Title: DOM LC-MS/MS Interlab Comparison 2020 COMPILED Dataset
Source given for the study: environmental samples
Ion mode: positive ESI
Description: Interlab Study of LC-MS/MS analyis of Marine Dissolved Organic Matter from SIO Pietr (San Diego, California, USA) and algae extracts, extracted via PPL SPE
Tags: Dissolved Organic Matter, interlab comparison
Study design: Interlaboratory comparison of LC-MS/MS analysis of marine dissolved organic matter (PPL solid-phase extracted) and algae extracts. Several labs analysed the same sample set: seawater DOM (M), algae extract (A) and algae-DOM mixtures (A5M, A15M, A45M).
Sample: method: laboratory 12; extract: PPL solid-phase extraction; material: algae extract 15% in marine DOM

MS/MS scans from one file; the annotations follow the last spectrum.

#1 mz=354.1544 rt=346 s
(80.0502,32) C5H6N+
(88.0400,62) C3H6NO2+
(95.0861,43) C7H11+
(166.0863,17) C9H12NO2+
(175.1116,18) C12H15O+
(202.1226,24) C13H16NO+
(203.1067,19) C13H15O2+
(234.1487,24) C14H20NO2+
(262.1440,26) C15H20NO3+ (C2H4O4 lost)
(294.1698,100)
#2 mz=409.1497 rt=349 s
(173.0962,67) C12H13O+
(201.0916,64) C13H13O2+
(243.1015,71) C15H15O3+
(285.1120,83) C17H17O4+
(303.1215,69)
(317.1394,73) C18H21O5+ (C2H4O4 lost)
(331.1179,68) C18H19O6+ (C2H6O3 lost)
(349.1281,74) C18H21O7+ (C2H4O2 lost)
(391.1387,69) C20H23O8+ (H2O lost)
(409.1530,100) C20H25O9+ precursor
#3 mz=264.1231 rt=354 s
(119.0858,10) C9H11+
(159.0803,10) C11H11O+
(159.1171,10) C12H15+
(161.0960,10) C11H13O+
(163.0752,10) C10H11O2+
(203.1059,10)
(204.1019,100) C12H14NO2+ (C2H4O2 lost)
(205.0861,11) C12H13O3+ (C2H5NO lost)
(247.1324,11)
(264.1235,67) C14H18NO4+ precursor
#4 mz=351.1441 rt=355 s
(203.1064,44) C13H15O2+
(227.1070,48) C15H15O2+
(231.1004,44)
(245.1171,53) C15H17O3+
(273.1125,50) C16H17O4+ (C2H6O3 lost)
(287.1289,44) C17H19O4+ (CH2O2 + H2O lost)
(291.1252,45)
(305.1392,53) C17H21O5+ (CH2O2 lost)
(333.1344,53) C18H21O6+ (H2O lost)
(351.1461,100) C18H23O7+ precursor
#5 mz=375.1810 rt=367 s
(105.0704,48) C8H9+
(171.1170,49) C13H15+
(241.1236,60) C16H17O2+
(269.1175,67) C17H17O3+
(283.1330,52) C18H19O3+ (C3H8O3 lost)
(329.1392,66) C19H21O5+ (C2H6O lost)
(329.1752,50) C20H25O4+ (CH2O2 lost)
(343.1222,60)
(357.1344,55)
(375.1856,100) C21H27O6+ precursor
#6 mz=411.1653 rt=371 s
(119.0855,88) C9H11+
(173.0954,91)
(189.0911,81) C12H13O2+
(213.0915,87) C14H13O2+
(231.1018,81) C14H15O3+
(269.1179,81) C17H17O3+
(273.1125,85) C16H17O4+
(287.1278,100) C17H19O4+
(315.1225,79) C18H19O5+ (C2H8O4 lost)
(347.1495,79) C19H23O6+ (CH2O2 + H2O lost)
#7 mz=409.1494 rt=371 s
(83.0498,81) C5H7O+
(93.0705,91) C7H9+
(119.0859,100) C9H11+
(133.1017,91)
(215.1069,83) C14H15O2+
(271.1332,83) C17H19O3+
(285.1124,97) C17H17O4+
(313.1074,77) C18H17O5+ (C2H8O4 lost)
(345.1351,82) C19H21O6+ (CH2O2 + H2O lost)
(409.1492,85) C20H25O9+ precursor
#8 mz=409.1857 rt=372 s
(109.0650,100) C7H9O+
(119.0859,92) C9H11+
(173.0963,94) C12H13O+
(199.1124,88) C14H15O+
(261.1124,92) C15H17O4+
(303.1232,86) C17H19O5+
(331.1180,95) C18H19O6+ (C3H10O2 lost)
(363.1455,87) C19H23O7+ (C2H6O lost)
(377.1256,99)
(391.1823,95)

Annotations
1 (354.1544): Ion formula C17H24NO7+; adduct and structure open. Estimated probability 0.97.
2 (409.1497): Likely formula C20H24O9 ([M+H]+, ion C20H25O9+). Estimated probability 0.97.
3 (264.1231): Ion formula C14H18NO4+; adduct and structure open. Estimated probability 1.00.
4 (351.1441): Likely formula C18H22O7 ([M+H]+, ion C18H23O7+). Estimated probability 0.90.
5 (375.1810): Ion formula C21H27O6+; adduct and structure open.
6 (411.1653): Likely formula C20H26O9 ([M+H]+, ion C20H27O9+).
7 (409.1494): Likely formula C20H24O9 ([M+H]+, ion C20H25O9+).
8 (409.1857): Likely formula C21H28O8 ([M+H]+, ion C21H29O8+). Estimated probability 0.98.
